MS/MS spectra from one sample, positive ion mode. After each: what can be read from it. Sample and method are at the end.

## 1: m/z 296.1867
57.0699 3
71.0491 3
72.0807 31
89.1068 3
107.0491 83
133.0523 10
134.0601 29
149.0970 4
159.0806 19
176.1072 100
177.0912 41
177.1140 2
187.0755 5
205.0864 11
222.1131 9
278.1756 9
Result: Ion C16H26NO4+, likely [M+H]+ of C16H25NO4; structure open. Confidence 0.96. It comes off at 278 s.
Assigned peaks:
278.1756 C16H24NO3+ (H2O lost)
222.1131 C12H16NO3+ (C4H10O lost)
177.0912 C11H13O2+ (C5H13NO2 lost)
176.1072 C11H14NO+ (C5H12O3 lost)
159.0806 C11H11O+ (C5H15NO3 lost)
149.0970 C10H13O+ (C6H13NO3 lost)
134.0601 C8H8NO+ (C8H18O3 lost)
107.0491 C7H7O+ (C9H19NO3 lost)
72.0807 C4H10N+

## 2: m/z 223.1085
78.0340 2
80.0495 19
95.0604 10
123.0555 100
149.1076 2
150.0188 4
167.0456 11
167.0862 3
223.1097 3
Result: Ion C11H15N2O3+, likely [M+H]+ of C11H14N2O3; structure open. Class: Pyridines and derivatives. Confidence 0.94. It comes off at 264 s.
Assigned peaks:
223.1097 C11H15N2O3+ (precursor)
167.0456 C7H7N2O3+ (C4H8 lost)
150.0188 C7H4NO3+ (C4H11N lost)
123.0555 C6H7N2O+ (C5H8O2 lost)
95.0604 C5H7N2+ (C6H8O3 lost)
80.0495 C5H6N+ (C6H9NO3 lost)
Candidates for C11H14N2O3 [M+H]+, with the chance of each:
30% tert-butyl N-(pyridine-4-carbonyl)carbamate, CC(C)(C)OC(=O)NC(=O)c1ccncc1
70% none of these

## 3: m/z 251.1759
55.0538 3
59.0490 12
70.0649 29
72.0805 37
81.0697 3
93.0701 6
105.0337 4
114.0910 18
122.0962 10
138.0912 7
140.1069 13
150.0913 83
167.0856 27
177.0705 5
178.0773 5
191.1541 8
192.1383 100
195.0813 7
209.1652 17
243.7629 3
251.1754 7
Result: Composition C14H23N2O2+; not identified further. Confidence 0.99. It comes off at 274 s.
Assigned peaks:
251.1754 C14H23N2O2+ (precursor)
209.1652 C12H21N2O+ (C2H2O lost)
192.1383 C12H18NO+ (C2H5NO lost)
191.1541 C12H19N2+ (C2H4O2 lost)
150.0913 C9H12NO+ (C5H11NO lost)
140.1069 C8H14NO+ (C6H9NO lost)
138.0912 C8H12NO+ (C6H11NO lost)
122.0962 C8H12N+ (C6H11NO2 lost)
114.0910 C6H12NO+ (C8H11NO lost)
105.0337 C7H5O+ (C7H18N2O lost)
93.0701 C7H9+ (C7H14N2O2 lost)
72.0805 C4H10N+ (C10H13NO2 lost)
70.0649 C4H8N+ (C10H15NO2 lost)
59.0490 C3H7O+ (C11H16N2O lost)

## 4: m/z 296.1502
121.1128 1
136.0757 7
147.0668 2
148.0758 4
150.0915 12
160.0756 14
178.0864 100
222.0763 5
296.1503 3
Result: Composition C15H22NO5+; not identified further. Confidence 0.98. It comes off at 253 s.
Assigned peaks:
296.1503 C15H22NO5+ (precursor)
222.0763 C11H12NO4+ (C4H10O lost)
178.0864 C10H12NO2+ (C5H10O3 lost)
160.0756 C10H10NO+ (C5H12O4 lost)
150.0915 C9H12NO+ (C6H10O4 lost)
148.0758 C9H10NO+ (C6H12O4 lost)
136.0757 C8H10NO+ (C7H12O4 lost)

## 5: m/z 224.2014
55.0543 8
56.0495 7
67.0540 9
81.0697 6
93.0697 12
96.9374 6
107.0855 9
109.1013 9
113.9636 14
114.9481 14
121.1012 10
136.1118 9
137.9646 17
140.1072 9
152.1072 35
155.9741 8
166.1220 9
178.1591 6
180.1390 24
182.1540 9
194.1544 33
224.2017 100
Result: Ion C14H26NO+, likely [M+H]+ of C14H25NO; structure open. Confidence 0.92. It comes off at 274 s.
Assigned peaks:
224.2017 C14H26NO+ (precursor)
194.1544 C12H20NO+ (C2H6 lost)
182.1540 C11H20NO+ (C3H6 lost)
180.1390 C11H18NO+ (C3H8 lost)
178.1591 C12H20N+ (C2H6O lost)
166.1220 C10H16NO+ (C4H10 lost)
152.1072 C9H14NO+ (C5H12 lost)
140.1072 C8H14NO+ (C6H12 lost)
136.1118 C9H14N+ (C5H12O lost)
121.1012 C9H13+ (C5H13NO lost)
109.1013 C8H13+ (C6H13NO lost)
107.0855 C8H11+ (C6H15NO lost)
93.0697 C7H9+ (C7H17NO lost)
81.0697 C6H9+ (C8H17NO lost)
67.0540 C5H7+ (C9H19NO lost)
56.0495 C3H6N+ (C11H20O lost)
55.0543 C4H7+ (C10H19NO lost)

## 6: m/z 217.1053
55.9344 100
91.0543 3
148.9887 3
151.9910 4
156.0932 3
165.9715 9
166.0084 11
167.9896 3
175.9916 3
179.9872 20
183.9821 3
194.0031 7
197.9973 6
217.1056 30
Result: No annotation. It comes off at 254 s.

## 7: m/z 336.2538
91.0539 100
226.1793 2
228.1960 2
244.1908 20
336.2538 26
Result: Composition C20H34NO3+; not identified further. Confidence 1.00. It comes off at 275 s.
Assigned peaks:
336.2538 C20H34NO3+ (precursor)
244.1908 C13H26NO3+ (C7H8 lost)
91.0539 C7H7+

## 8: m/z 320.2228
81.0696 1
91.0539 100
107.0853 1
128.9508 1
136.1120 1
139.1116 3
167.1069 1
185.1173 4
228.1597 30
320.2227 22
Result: Composition C19H30NO3+; not identified further. Confidence 1.00. It comes off at 259 s.
Assigned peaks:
320.2227 C19H30NO3+ (precursor)
228.1597 C12H22NO3+ (C7H8 lost)
91.0539 C7H7+

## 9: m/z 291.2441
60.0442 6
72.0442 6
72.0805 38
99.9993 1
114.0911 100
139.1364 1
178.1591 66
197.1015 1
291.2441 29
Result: Ion formula probably C18H31N2O+. Confidence 0.52. It comes off at 272 s.
Assigned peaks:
291.2441 C18H31N2O+ (precursor)
178.1591 C12H20N+ (C6H11NO lost)
114.0911 C6H12NO+ (C12H19N lost)
72.0805 C4H10N+
72.0442 C3H6NO+
60.0442 C2H6NO+

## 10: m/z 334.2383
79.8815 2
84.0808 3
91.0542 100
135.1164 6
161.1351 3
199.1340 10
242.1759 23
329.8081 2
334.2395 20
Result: Composition C20H32NO3+; not identified further. Confidence 1.00. It comes off at 277 s.
Assigned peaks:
334.2395 C20H32NO3+ (precursor)
242.1759 C13H24NO3+ (C7H8 lost)
135.1164 C10H15+ (C10H17NO3 lost)
91.0542 C7H7+
Candidates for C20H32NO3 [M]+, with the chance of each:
11% C[N+](C)(CCCCC(=O)CCCCCC(=O)O)Cc1ccccc1 (in silico)
89% none of these

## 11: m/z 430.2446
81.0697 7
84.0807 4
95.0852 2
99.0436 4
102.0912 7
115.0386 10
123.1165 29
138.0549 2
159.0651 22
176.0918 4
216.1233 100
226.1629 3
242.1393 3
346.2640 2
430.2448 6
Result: Composition C21H36NO8+; not identified further. Class: Carboxylic acids and derivatives. Confidence 0.99. It comes off at 270 s.
Assigned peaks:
430.2448 C21H36NO8+ (precursor)
216.1233 C10H18NO4+
159.0651 C7H11O4+
123.1165 C9H15+
115.0386 C5H7O3+
102.0912 C5H12NO+
99.0436 C5H7O2+
84.0807 C5H10N+
81.0697 C6H9+

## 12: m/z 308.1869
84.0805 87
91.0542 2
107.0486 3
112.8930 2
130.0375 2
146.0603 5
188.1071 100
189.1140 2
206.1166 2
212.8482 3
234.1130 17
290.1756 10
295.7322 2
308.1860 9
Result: Ion C17H26NO4+, likely [M+H]+ of C17H25NO4; structure open. Confidence 0.73. It comes off at 268 s.
Assigned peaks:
308.1860 C17H26NO4+ (precursor)
290.1756 C17H24NO3+ (H2O lost)
234.1130 C13H16NO3+ (C4H10O lost)
188.1071 C12H14NO+ (C5H12O3 lost)
146.0603 C9H8NO+ (C8H18O3 lost)
84.0805 C5H10N+

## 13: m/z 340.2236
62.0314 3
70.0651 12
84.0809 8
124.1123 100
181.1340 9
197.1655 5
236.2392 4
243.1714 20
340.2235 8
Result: Ion C17H30N3O4+, likely [M+H]+ of C17H29N3O4; structure open. Confidence 0.94. It comes off at 243 s.
Assigned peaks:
340.2235 C17H30N3O4+ (precursor)
197.1655 C11H21N2O+ (C6H9NO3 lost)
181.1340 C10H17N2O+ (C7H13NO3 lost)
124.1123 C8H14N+
84.0809 C5H10N+
70.0651 C4H8N+

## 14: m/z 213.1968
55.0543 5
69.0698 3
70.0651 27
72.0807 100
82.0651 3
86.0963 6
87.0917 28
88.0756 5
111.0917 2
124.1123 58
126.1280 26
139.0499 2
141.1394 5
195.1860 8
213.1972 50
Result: Ion C12H25N2O+, likely [M+H]+ of C12H24N2O; structure open. Confidence 0.84. It comes off at 278 s.
Assigned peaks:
213.1972 C12H25N2O+ (precursor)
195.1860 C12H23N2+ (H2O lost)
141.1394 C8H17N2+ (C4H8O lost)
126.1280 C8H16N+ (C4H9NO lost)
124.1123 C8H14N+ (C4H11NO lost)
88.0756 C4H10NO+ (C8H15N lost)
87.0917 C4H11N2+ (C8H14O lost)
86.0963 C5H12N+ (C7H13NO lost)
72.0807 C4H10N+ (C8H15NO lost)
70.0651 C4H8N+ (C8H17NO lost)
55.0543 C4H7+ (C8H18N2O lost)

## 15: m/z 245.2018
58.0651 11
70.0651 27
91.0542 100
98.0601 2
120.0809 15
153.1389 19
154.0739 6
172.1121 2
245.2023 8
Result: Composition C16H25N2+; not identified further. Confidence 0.99. It comes off at 250 s.
Assigned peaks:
245.2023 C16H25N2+ (precursor)
153.1389 C9H17N2+ (C7H8 lost)
120.0809 C8H10N+ (C8H15N lost)
91.0542 C7H7+ (C9H18N2 lost)
70.0651 C4H8N+ (C12H17N lost)
58.0651 C3H8N+ (C13H17N lost)

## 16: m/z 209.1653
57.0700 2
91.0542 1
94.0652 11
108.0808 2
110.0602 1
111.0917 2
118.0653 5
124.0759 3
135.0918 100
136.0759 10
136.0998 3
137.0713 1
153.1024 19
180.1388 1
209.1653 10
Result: Composition C12H21N2O+; not identified further. Confidence 0.99. It comes off at 271 s.
Assigned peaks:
209.1653 C12H21N2O+ (precursor)
153.1024 C8H13N2O+ (C4H8 lost)
136.0759 C8H10NO+ (C4H11N lost)
135.0918 C8H11N2+ (C4H10O lost)
94.0652 C6H8N+ (C6H13NO lost)

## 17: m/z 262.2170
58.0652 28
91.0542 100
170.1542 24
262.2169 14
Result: Composition C17H28NO+; not identified further. Class: Benzene and substituted derivatives. Confidence 0.97. It comes off at 271 s.
Assigned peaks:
262.2169 C17H28NO+ (precursor)
170.1542 C10H20NO+ (C7H8 lost)
91.0542 C7H7+ (C10H21NO lost)
58.0652 C3H8N+
Candidates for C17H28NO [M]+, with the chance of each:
10% CC(=O)CCCCCC[N+](C)(C)Cc1ccccc1 (in silico)
6% CCCCCCC(=O)C[N+](C)(C)Cc1ccccc1 (in silico)
84% none of these

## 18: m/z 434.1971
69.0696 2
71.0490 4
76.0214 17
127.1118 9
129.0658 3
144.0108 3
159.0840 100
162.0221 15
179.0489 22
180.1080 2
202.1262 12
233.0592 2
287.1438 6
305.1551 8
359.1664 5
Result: Ion C18H32N3O7S+, likely [M+H]+ of C18H31N3O7S; structure open. Class: Carboxylic acids and derivatives. Confidence 0.96. It comes off at 269 s.
Assigned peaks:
202.1262 C10H20NOS+
162.0221 C5H8NO3S+
159.0840 C8H15OS+
127.1118 C8H15O+
76.0214 C2H6NS+
71.0490 C4H7O+
Candidates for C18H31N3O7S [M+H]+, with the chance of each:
21% CCCCCC(=O)CCSCC(NC(=O)CCC(N)C(=O)O)C(=O)NCC(=O)O (in silico)
79% none of these

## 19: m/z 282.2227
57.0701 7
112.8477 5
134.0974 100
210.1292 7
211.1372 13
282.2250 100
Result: Unassigned. It comes off at 261 s.

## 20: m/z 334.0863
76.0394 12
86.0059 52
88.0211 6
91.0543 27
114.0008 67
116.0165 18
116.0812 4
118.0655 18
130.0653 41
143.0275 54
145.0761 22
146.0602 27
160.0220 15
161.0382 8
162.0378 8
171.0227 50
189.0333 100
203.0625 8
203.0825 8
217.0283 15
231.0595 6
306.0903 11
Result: Ion C15H16N3O4S+, likely [M+H]+ of C15H15N3O4S; structure open. Class: Carboxylic acids and derivatives. Confidence 0.95. It comes off at 279 s.
Assigned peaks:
306.0903 C14H16N3O3S+ (CO lost)
231.0595 C12H11N2OS+ (C3H5NO3 lost)
217.0283 C7H9N2O4S+ (C8H7N lost)
162.0378 C9H8NS+ (C6H8N2O4 lost)
160.0220 C9H6NS+ (C6H10N2O4 lost)
146.0602 C9H8NO+ (C6H8N2O3S lost)
145.0761 C9H9N2+ (C6H7NO4S lost)
143.0275 C5H7N2OS+ (C10H9NO3 lost)
130.0653 C9H8N+
118.0655 C8H8N+
116.0812 C4H10N3O+
116.0165 C4H6NOS+
114.0008 C4H4NOS+
91.0543 C7H7+
88.0211 C3H6NS+
86.0059 C3H4NS+
76.0394 C2H6NO2+

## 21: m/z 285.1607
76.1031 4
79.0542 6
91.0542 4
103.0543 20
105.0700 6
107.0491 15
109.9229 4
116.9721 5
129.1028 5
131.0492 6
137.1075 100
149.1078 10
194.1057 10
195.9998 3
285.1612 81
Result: Composition C17H21N2O2+; not identified further. Confidence 0.99. It comes off at 261 s.
Assigned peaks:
285.1612 C17H21N2O2+ (precursor)
194.1057 C10H14N2O2+•
149.1078 C9H13N2+ (C8H8O2 lost)
137.1075 C8H13N2+ (C9H8O2 lost)
131.0492 C9H7O+ (C8H14N2O lost)
129.1028 C6H13N2O+ (C11H8O lost)
107.0491 C7H7O+ (C10H14N2O lost)
105.0700 C8H9+ (C9H12N2O2 lost)
103.0543 C8H7+ (C9H14N2O2 lost)
79.0542 C6H7+

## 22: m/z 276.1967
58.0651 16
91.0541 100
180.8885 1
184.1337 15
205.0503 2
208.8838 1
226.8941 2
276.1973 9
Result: Composition C17H26NO2+; not identified further. Class: Benzene and substituted derivatives. Confidence 0.98. It comes off at 253 s.
Assigned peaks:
276.1973 C17H26NO2+ (precursor)
184.1337 C10H18NO2+ (C7H8 lost)
91.0541 C7H7+ (C10H19NO2 lost)
58.0651 C3H8N+

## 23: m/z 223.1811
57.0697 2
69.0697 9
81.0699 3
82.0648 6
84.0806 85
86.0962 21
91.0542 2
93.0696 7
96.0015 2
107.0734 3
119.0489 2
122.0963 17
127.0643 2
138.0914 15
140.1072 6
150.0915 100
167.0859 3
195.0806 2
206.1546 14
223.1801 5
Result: Ion C13H23N2O+, likely [M+H]+ of C13H22N2O; structure open. Confidence 0.94. It comes off at 279 s.
Assigned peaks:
223.1801 C13H23N2O+ (precursor)
206.1546 C13H20NO+ (NH3 lost)
150.0915 C9H12NO+ (C4H11N lost)
140.1072 C8H14NO+ (C5H9N lost)
138.0914 C8H12NO+ (C5H11N lost)
122.0963 C8H12N+ (C5H11NO lost)
93.0696 C7H9+ (C6H14N2O lost)
86.0962 C5H12N+ (C8H11NO lost)
84.0806 C5H10N+ (C8H13NO lost)
82.0648 C5H8N+ (C8H15NO lost)
69.0697 C5H9+ (C8H14N2O lost)

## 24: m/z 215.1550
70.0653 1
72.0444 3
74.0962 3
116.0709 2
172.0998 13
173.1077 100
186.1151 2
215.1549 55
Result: Ion C14H19N2+, likely [M+H]+ of C14H18N2; structure open. Confidence 0.71. It comes off at 262 s.
Assigned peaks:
215.1549 C14H19N2+ (precursor)
173.1077 C11H13N2+ (C3H6 lost)
172.0998 C11H12N2+•

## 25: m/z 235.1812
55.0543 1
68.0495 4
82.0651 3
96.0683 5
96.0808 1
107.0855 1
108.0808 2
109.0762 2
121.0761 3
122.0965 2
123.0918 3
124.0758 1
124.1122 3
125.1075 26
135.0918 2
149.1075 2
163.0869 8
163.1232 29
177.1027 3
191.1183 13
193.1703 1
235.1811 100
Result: Composition C14H23N2O+; not identified further. Confidence 0.93. It comes off at 259 s.
Assigned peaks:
235.1811 C14H23N2O+ (precursor)
193.1703 C12H21N2+ (C2H2O lost)
191.1183 C11H15N2O+ (C3H8 lost)
177.1027 C10H13N2O+ (C4H10 lost)
163.1232 C10H15N2+ (C4H8O lost)
163.0869 C9H11N2O+ (C5H12 lost)
149.1075 C9H13N2+ (C5H10O lost)
135.0918 C8H11N2+ (C6H12O lost)
125.1075 C7H13N2+ (C7H10O lost)
124.1122 C8H14N+ (C6H9NO lost)
124.0758 C7H10NO+ (C7H13N lost)
123.0918 C7H11N2+ (C7H12O lost)
122.0965 C8H12N+ (C6H11NO lost)
121.0761 C7H9N2+ (C7H14O lost)
109.0762 C6H9N2+ (C8H14O lost)
108.0808 C7H10N+ (C7H13NO lost)
96.0808 C6H10N+ (C8H13NO lost)
82.0651 C5H8N+ (C9H15NO lost)
68.0495 C4H6N+ (C10H17NO lost)
55.0543 C4H7+ (C10H16N2O lost)

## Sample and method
Species: Escherichia coli
Instrument: Orbitrap ID-X
Extract: butanol
Method: Orbitrap ID-X LC-MS/MS
Genotype: empty vector control
Data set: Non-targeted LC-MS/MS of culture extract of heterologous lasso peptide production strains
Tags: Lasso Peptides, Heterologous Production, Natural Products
